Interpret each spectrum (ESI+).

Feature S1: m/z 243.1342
{84.0446, 61} [C4H6NO+], {86.0966, 100} [C5H12N+], {129.0660, 7} [C5H9N2O2+], {132.1022, 73} [C6H14NO2+], {141.0665, 6}, {197.1290, 45} [C10H17N2O2+ (loss of CH2O2)], {243.1356, 4} [precursor]
Identity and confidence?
Level 3: related to the [M+H]+ ion of Pyroglutamylvaline, CC(C)C(NC(=O)C1CCC(=O)N1)C(=O)O, with +CH2 (+14.0157 Da). Ion C11H19N2O4+, neutral C11H18N2O4. Most simply one more CH2 (methylated form or homolog), position undetermined. The link is tentative. Observed at 136 s.

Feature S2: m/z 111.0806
{55.0548, 11} [C4H7+ (loss of C3H4O)], {56.9655, 3}, {68.0734, 3}, {68.9826, 4}, {69.0703, 5} [C5H9+ (loss of C2H2O)], {83.0857, 5} [C6H11+ (loss of CO)], {86.9929, 4}, {87.0040, 4}, {90.0927, 3}, {91.0543, 3}, {93.0700, 21} [C7H9+ (loss of H2O)], {111.0807, 100} [precursor]
Identity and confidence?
Ion formula C7H11O+; adduct and structure open. Observed at 144 s.

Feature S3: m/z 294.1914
{59.0495, 36} [C3H7O+], {97.0652, 41} [C6H9O+], {99.0444, 34} [C5H7O2+], {101.0598, 97} [C5H9O2+], {123.0807, 100} [C8H11O+], {207.0994, 40}
Best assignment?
Tentative composition C13H28NO6+. Observed at 152 s.

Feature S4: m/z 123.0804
{67.0548, 3} [C5H7+ (loss of C3H4O)], {72.9374, 6}, {79.0546, 24} [C6H7+ (loss of C2H4O)], {81.0700, 2} [C6H9+ (loss of C2H2O)], {86.0588, 2}, {95.0492, 5} [C6H7O+ (loss of C2H4)], {95.0857, 2} [C7H11+ (loss of CO)], {105.0342, 4}, {123.0807, 100} [precursor]
What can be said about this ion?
C8H11O+; most likely C8H10O as [M+H]+. No structure assigned. Observed at 34 s.

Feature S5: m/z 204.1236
{81.0701, 11} [C6H9+], {109.0651, 100} [C7H9O+ (loss of C2H9NO3)], {111.0441, 8} [C6H7O2+ (loss of C3H11NO2)], {123.0809, 24} [C8H11O+ (loss of CH7NO3)], {127.0759, 4}, {141.0915, 14} [C8H13O2+ (loss of CH5NO2)], {169.0863, 78} [C9H13O3+ (loss of H2O + NH3)], {187.0973, 6} [C9H15O4+ (loss of NH3)], {192.1135, 3}
Which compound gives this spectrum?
Ion formula C9H18NO4+; adduct and structure open. Observed at 95 s.

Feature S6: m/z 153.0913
{57.9202, 5}, {58.0657, 7}, {59.0734, 15}, {88.9907, 6}, {93.0700, 71} [C7H9+ (loss of C2H4O2)], {95.0496, 7} [C6H7O+ (loss of C3H6O)], {111.0807, 100} [C7H11O+ (loss of C2H2O)], {112.0071, 8}, {125.0963, 4} [C8H13O+ (loss of CO)], {130.0174, 17}, {135.0811, 6} [C9H11O+ (loss of H2O)], {153.0912, 22} [precursor]
What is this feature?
Ion formula C9H13O2+; adduct and structure open. Observed at 143 s.

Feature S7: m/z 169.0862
{81.0700, 36} [C6H9+ (loss of C3H4O3)], {86.9561, 4}, {95.0860, 5} [C7H11+ (loss of C2H2O3)], {99.0805, 5} [C6H11O+ (loss of C3H2O2)], {107.0849, 4} [C8H11+ (loss of CH2O3)], {107.9607, 5}, {108.0903, 4}, {109.0651, 100} [C7H9O+ (loss of C2H4O2)], {111.0440, 25} [C6H7O2+ (loss of C3H6O)], {123.0807, 33} [C8H11O+ (loss of CH2O2)], {123.1170, 4}, {127.0753, 7} [C7H11O2+ (loss of C2H2O)], {128.0200, 8}, {141.0901, 4}, {146.0303, 7}, {169.0866, 19} [precursor]
Annotation?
Ion formula C9H13O3+; adduct and structure open. Observed at 74 s.

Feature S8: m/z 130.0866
{55.0547, 8} [C4H7+ (loss of C2H5NO2)], {61.0289, 3}, {70.0655, 100} [C4H8N+ (loss of C2H4O2)], {71.0496, 4}, {84.9600, 4}, {85.0650, 45} [C5H9O+ (loss of CH3NO)], {88.9528, 14}, {97.0079, 10}, {98.0602, 24} [C5H8NO+ (loss of CH4O)], {130.0870, 7} [precursor]
Annotation?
Ion formula C6H12NO2+; adduct and structure open. Observed at 48 s.

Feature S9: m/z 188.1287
{55.0548, 6} [C4H7+], {69.0701, 6} [C5H9+], {71.0497, 4} [C4H7O+], {83.0858, 22} [C6H11+], {93.0700, 11} [C7H9+ (loss of C2H9NO3)], {97.0650, 3}, {97.1011, 4} [C7H13+ (loss of C2H5NO3)], {107.0854, 14} [C8H11+ (loss of CH7NO3)], {109.0648, 3}, {111.0807, 94} [C7H11O+ (loss of C2H7NO2)], {112.0840, 4}, {125.0965, 100} [C8H13O+ (loss of CH5NO2)], {126.0993, 4}, {129.0907, 3}, {135.0804, 3}, {142.1236, 3}, {153.0914, 53} [C9H13O2+ (loss of H2O + NH3)], {170.1179, 10} [C9H16NO2+ (loss of H2O)], {171.1017, 17} [C9H15O3+ (loss of NH3)]
Which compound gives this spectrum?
Ion formula C9H18NO3+; adduct and structure open. Observed at 148 s.

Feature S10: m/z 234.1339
{89.0598, 6} [C4H9O2+], {101.0599, 3}, {111.0443, 22} [C6H7O2+], {129.0549, 8} [C6H9O3+], {155.0705, 37} [C8H11O3+ (loss of C2H9NO2)], {173.0813, 66} [C8H13O4+ (loss of C2H7NO)], {174.0848, 3}, {199.0969, 8} [C10H15O4+ (loss of H2O + NH3)], {217.1074, 100} [C10H17O5+ (loss of NH3)], {218.1114, 5}
Best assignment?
Ion formula C10H20NO5+; adduct and structure open. Observed at 160 s.

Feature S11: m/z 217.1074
{55.0547, 7} [C4H7+], {83.0493, 14} [C5H7O+], {85.0649, 3}, {89.0599, 12} [C4H9O2+], {101.0599, 16} [C5H9O2+], {111.0443, 70} [C6H7O2+], {112.0476, 12}, {113.0601, 3}, {127.0753, 3}, {129.0551, 12} [C6H9O3+ (loss of C4H8O2)], {155.0706, 100} [C8H11O3+ (loss of C2H6O2)], {156.0738, 22}, {173.0813, 92} [C8H13O4+ (loss of C2H4O)], {174.0846, 23}, {199.0966, 8} [C10H15O4+ (loss of H2O)], {217.1074, 46} [precursor]
Annotation?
Ion formula C10H17O5+; adduct and structure open. Observed at 161 s.

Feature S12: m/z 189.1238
{86.0966, 100} [C5H12N+], {111.0805, 8} [C7H11O+ (loss of CH6N2O2)], {121.9665, 3}, {125.0965, 6}, {132.1023, 90} [C6H14NO2+ (loss of C2H3NO)], {133.1056, 3}, {143.1182, 56} [C7H15N2O+ (loss of CH2O2)], {153.0913, 6}, {189.1241, 6} [precursor]
Annotation?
C8H17N2O3+; most likely C8H16N2O3 as [M+H]+. No structure assigned. Observed at 38 s.
Ranked candidates for C8H16N2O3 [M+H]+: Gly-Ile, CCC(C)C(NC(=O)CN)C(=O)O (0.15); Gly-Leu, CC(C)CC(NC(=O)CN)C(=O)O (0.12); something else (0.73)

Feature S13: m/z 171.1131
{55.0548, 3}, {58.0657, 100} [C3H8N+], {59.0496, 4} [C3H7O+], {84.9601, 5}, {88.9527, 7}, {89.0711, 3}, {93.0700, 3}, {100.1125, 17} [C6H14N+ (loss of C2HNO2)], {107.0858, 4}, {111.0808, 13} [C7H11O+ (loss of CH4N2O)], {125.0965, 11}, {125.1077, 7} [C7H13N2+ (loss of CH2O2)], {130.9664, 4}, {144.1023, 67} [C7H14NO2+ (loss of HCN)], {148.9771, 5}, {153.0906, 4}
Identity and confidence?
Ion formula C8H15N2O2+; adduct and structure open. Class: Carboxylic acids and derivatives. Observed at 64 s.

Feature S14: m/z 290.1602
{95.0494, 4}, {97.0645, 3}, {101.0599, 25} [C5H9O2+], {109.0649, 11} [C7H9O+], {111.0440, 13} [C6H7O2+], {115.0759, 3}, {121.1014, 6} [C9H13+], {123.0806, 9} [C8H11O+], {127.0757, 33} [C7H11O2+], {139.1123, 18} [C9H15O+], {149.0967, 4}, {157.1223, 9} [C9H17O2+], {167.1067, 20} [C10H15O2+], {169.0862, 100} [C9H13O3+], {170.0889, 4}, {185.1176, 9} [C10H17O3+], {191.1071, 5} [C12H15O2+ (loss of CH9NO4)], {209.1178, 3}, {219.1019, 6} [C13H15O3+ (loss of H9NO3)], {227.1273, 22}, {237.1130, 6} [C13H17O4+ (loss of 2 H2O + NH3)], {255.1221, 5}
Which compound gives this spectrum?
C13H24NO6+; most likely C13H20O6 as [M+NH4]+. No structure assigned. Observed at 149 s.
Ranked candidates for C13H20O6 [M+NH4]+: 6,8-dioxotridecanedioic acid, O=C(O)CCCCC(=O)CC(=O)CCCCC(=O)O (0.05); CCC1CC(=O)OC(C)CC(=O)OC(C)CC(=O)O1 (0.03); CC(C)(CC(=O)CC(=O)CC(C)(C)C(=O)O)C(=O)O (in silico) (0.03); something else (0.89)

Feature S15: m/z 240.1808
{59.0497, 61} [C3H7O+], {103.0755, 100} [C5H11O2+ (piece *CCOCCOC)], {147.1018, 12} [C7H15O3+ (piece *CCOCCOCCOC)], {223.1543, 4}
Annotation?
Best structure, with high confidence: Tetraglyme, COCCOCCOCCOCCOC (C10H22O5, [M+NH4]+). Class: Organooxygen compounds. Observed at 142 s.
Ranked candidates for C10H22O5 [M+NH4]+: Tetraglyme, COCCOCCOCCOCCOC (0.99); something else (0.01)

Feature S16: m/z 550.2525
{60.0449, 11} [C2H6NO+], {136.0761, 100} [C8H10NO+], {137.0799, 3}, {177.1024, 4}, {197.1290, 8} [C10H17N2O2+], {205.0980, 7} [C11H13N2O2+], {223.1080, 30} [C11H15N2O3+], {225.1241, 6} [C11H17N2O3+], {239.1027, 11} [C11H15N2O4+], {251.1036, 4} [C12H15N2O4+], {294.1457, 3}
Identity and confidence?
Ion formula C25H36N5O9+; adduct and structure open. Observed at 155 s.

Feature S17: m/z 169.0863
{69.0339, 4}, {79.0545, 6} [C6H7+ (loss of C3H6O3)], {81.0701, 36} [C6H9+ (loss of C3H4O3)], {89.0599, 3}, {99.0805, 4} [C6H11O+ (loss of C3H2O2)], {107.0857, 8} [C8H11+ (loss of CH2O3)], {109.0650, 100} [C7H9O+ (loss of C2H4O2)], {109.1013, 4}, {110.0683, 4}, {111.0442, 30} [C6H7O2+ (loss of C3H6O)], {123.0806, 40} [C8H11O+ (loss of CH2O2)], {123.1171, 4}, {127.0759, 15} [C7H11O2+ (loss of C2H2O)], {128.0194, 4}, {146.0303, 4}, {151.0758, 8} [C9H11O2+ (loss of H2O)], {169.0862, 21} [precursor]
Best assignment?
Ion formula C9H13O3+; adduct and structure open. Observed at 130 s.

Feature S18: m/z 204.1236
{73.0490, 3}, {81.0702, 11} [C6H9+], {95.0862, 4}, {109.0651, 100} [C7H9O+ (loss of C2H9NO3)], {110.0677, 4}, {111.0443, 8} [C6H7O2+ (loss of C3H11NO2)], {123.0808, 24} [C8H11O+ (loss of CH7NO3)], {127.0756, 10} [C7H11O2+ (loss of C2H7NO2)], {141.0912, 15} [C8H13O2+ (loss of CH5NO2)], {151.0766, 3}, {169.0862, 75} [C9H13O3+ (loss of H2O + NH3)], {170.0901, 6}, {187.0971, 3}
Which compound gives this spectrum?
C9H18NO4+; most likely C9H14O4 as [M+NH4]+. No structure assigned. Observed at 71 s.
Ranked candidates for C9H14O4 [M+NH4]+: 3-(2,2-dimethyl-5-oxooxolan-3-yl)propanoic acid, CC1(C)OC(=O)CC1CCC(=O)O (0.06); 3-hydroxy-5,5-dimethyl-3-(2-oxopropyl)oxolan-2-one, CC(=O)CC1(O)CC(C)(C)OC1=O (0.04); something else (0.90)

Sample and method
Source: Homo sapiens
MS platform: Q Exactive
Method: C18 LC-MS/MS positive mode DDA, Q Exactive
Treatment: no bleaching (control)
Material: tooth crown (enamel and dentin)
Project: phase 3 300 human teeth samples
